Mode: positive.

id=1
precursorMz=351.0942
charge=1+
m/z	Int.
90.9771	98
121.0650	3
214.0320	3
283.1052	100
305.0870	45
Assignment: Unassigned. Retention time: 193 s.

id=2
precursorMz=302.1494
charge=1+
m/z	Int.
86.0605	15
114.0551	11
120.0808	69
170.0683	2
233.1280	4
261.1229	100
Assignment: Ion formula probably C16H20N3O3+. Another ion of the same compound would help confirm this. Retention time: 196 s.
Annotated peaks: 261.1229 C14H17N2O3+ (C2H3N lost); 233.1280 C13H17N2O2+ (C3H3NO lost); 120.0808 C8H10N+; 114.0551 C5H8NO2+; 86.0605 C4H8NO+

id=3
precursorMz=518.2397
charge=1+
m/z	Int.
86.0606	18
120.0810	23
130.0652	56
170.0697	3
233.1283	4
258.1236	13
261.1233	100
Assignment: Composition C28H32N5O5+; not identified further. Likely class: Carboxylic acids and derivatives. Retention time: 196 s.
Annotated peaks: 261.1233 C14H17N2O3+; 258.1236 C14H16N3O2+; 233.1283 C13H17N2O2+; 130.0652 C9H8N+; 120.0810 C8H10N+; 86.0606 C4H8NO+

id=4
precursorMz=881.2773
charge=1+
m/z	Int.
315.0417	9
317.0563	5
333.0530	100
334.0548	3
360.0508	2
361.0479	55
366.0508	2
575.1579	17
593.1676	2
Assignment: No confident match or formula. Retention time: 196 s.

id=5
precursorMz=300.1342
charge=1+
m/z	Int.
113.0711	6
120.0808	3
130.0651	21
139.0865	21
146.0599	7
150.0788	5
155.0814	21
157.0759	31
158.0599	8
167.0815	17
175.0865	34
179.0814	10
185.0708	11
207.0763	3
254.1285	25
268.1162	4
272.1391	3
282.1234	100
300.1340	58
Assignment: Composition C16H18N3O3+; not identified further. Likely class: Indoles and derivatives. Retention time: 203 s.
Annotated peaks: 300.1340 precursor; 282.1234 C16H16N3O2+ (H2O lost); 254.1285 C15H16N3O+ (CH2O2 lost); 185.0708 C11H9N2O+; 179.0814 C9H11N2O2+; 175.0865 C10H11N2O+; 167.0815 C8H11N2O2+; 158.0599 C10H8NO+; 157.0759 C10H9N2+; 155.0814 C7H11N2O2+; 146.0599 C9H8NO+; 139.0865 C7H11N2O+; 130.0651 C9H8N+; 113.0711 C5H9N2O+

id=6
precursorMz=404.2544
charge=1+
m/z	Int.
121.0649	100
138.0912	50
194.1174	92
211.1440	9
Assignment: Composition C22H34N3O4+; not identified further. Another ion of the same compound would help confirm this. Retention time: 204 s.
Annotated peaks: 211.1440 C11H19N2O2+; 194.1174 C11H16NO2+; 138.0912 C8H12NO+; 121.0649 C8H9O+

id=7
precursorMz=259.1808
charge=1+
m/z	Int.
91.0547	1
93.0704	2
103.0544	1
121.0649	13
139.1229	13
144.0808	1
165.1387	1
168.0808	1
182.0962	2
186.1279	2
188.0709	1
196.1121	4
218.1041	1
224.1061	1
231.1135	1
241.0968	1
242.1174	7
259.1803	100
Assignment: Composition C16H23N2O+; not identified further. Retention time: 213 s.
Annotated peaks: 259.1803 precursor; 196.1121 C14H14N+ (C2H9NO lost); 186.1279 C13H16N+ (C3H7NO lost); 182.0962 C13H12N+ (C3H11NO lost); 165.1387 C10H17N2+ (C6H6O lost); 144.0808 C10H10N+; 139.1229 C8H15N2+; 121.0649 C8H9O+; 103.0544 C8H7+; 93.0704 C7H9+; 91.0547 C7H7+

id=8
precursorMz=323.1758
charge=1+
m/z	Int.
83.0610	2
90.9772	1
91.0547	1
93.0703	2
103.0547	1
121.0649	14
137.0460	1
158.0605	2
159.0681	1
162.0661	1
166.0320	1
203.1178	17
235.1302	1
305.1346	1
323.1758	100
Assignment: Composition C20H23N2O2+; not identified further. Retention time: 214 s.
Annotated peaks: 323.1758 precursor; 203.1178 C12H15N2O+; 158.0605 C10H8NO+; 121.0649 C8H9O+; 103.0547 C8H7+; 93.0703 C7H9+; 91.0547 C7H7+; 83.0610 C4H7N2+
Ranked candidates for C20H23N2O2 [M]+: Cc1n(CCc2ccc(O)cc2)cc[n+]1CCc1ccc(O)cc1 (in silico) 13%; other 87%

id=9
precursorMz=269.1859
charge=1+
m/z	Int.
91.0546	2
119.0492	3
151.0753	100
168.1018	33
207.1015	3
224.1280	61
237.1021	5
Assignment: Likely formula C14H21NO3 ([M+NH4]+, ion C14H25N2O3+). Likely class: Phenols. Retention time: 216 s.
Annotated peaks: 224.1280 C12H18NO3+ (C2H7N lost); 168.1018 C9H14NO2+; 151.0753 C9H11O2+
Ranked candidates for C14H21NO3 [M+NH4]+: CCCCC(=O)NCCc1ccc(O)c(OC)c1 (in silico) 13%; other 87%

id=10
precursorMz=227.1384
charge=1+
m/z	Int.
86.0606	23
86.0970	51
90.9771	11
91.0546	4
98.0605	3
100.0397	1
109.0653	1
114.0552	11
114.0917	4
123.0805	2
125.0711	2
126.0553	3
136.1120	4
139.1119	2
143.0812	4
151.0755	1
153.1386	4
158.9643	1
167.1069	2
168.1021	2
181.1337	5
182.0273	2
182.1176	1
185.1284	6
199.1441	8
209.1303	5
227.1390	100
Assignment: Level 3: C11H18N2O3 | [M+H]+ | cyclo(L-Leu-L-4-Hyp) or isomer | CC(C)CC1NC(=O)C2CC(O)CN2C1=O. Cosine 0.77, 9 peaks. Retention time: 218 s.
Annotated peaks: 227.1390 precursor; 199.1441 C10H19N2O2+ (CO lost); 181.1337 C10H17N2O+ (CH2O2 lost); 153.1386 C9H17N2+ (C2H2O3 lost); 143.0812 C6H11N2O2+ (C5H8O lost); 136.1120 C9H14N+ (C2H5NO3 lost); 114.0917 C6H12NO+; 114.0552 C5H8NO2+; 86.0970 C5H12N+; 86.0606 C4H8NO+

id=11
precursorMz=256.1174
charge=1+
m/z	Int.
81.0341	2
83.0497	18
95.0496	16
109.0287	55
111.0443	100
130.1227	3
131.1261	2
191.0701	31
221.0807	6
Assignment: Composition C12H18NO5+; not identified further. Retention time: 219 s.
Annotated peaks: 221.0807 C12H13O4+ (H2O + NH3 lost); 191.0701 C11H11O3+ (CH7NO2 lost); 111.0443 C6H7O2+; 109.0287 C6H5O2+; 95.0496 C6H7O+; 83.0497 C5H7O+

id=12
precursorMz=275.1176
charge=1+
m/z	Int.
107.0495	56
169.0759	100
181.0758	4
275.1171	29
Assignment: Likely formula C18H14N2O ([M+H]+, ion C18H15N2O+). Retention time: 221 s.
Annotated peaks: 275.1171 precursor; 169.0759 C11H9N2+; 107.0495 C7H7O+
Ranked candidates for C18H14N2O [M+H]+: 4-[(2-hydroxyphenyl)methylamino]naphthalene-1-carbonitrile, N#Cc1ccc(NCc2ccccc2O)c2ccccc12 8%; Marinoquinoline D, Oc1ccc(Cc2nc3ccccc3c3cc[nH]c23)cc1 7%; other 85%

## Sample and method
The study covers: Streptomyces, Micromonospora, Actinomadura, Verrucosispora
Acquired on: Q Exactive
Preparation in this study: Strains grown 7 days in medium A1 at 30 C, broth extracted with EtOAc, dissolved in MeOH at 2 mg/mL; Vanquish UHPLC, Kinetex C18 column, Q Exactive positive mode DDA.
Sample: extract: ethyl acetate; method: Q Exactive, C18, positive mode; medium: medium A1; strain: PTE-029; time: 7 days; material: bacterial culture crude extract
Study: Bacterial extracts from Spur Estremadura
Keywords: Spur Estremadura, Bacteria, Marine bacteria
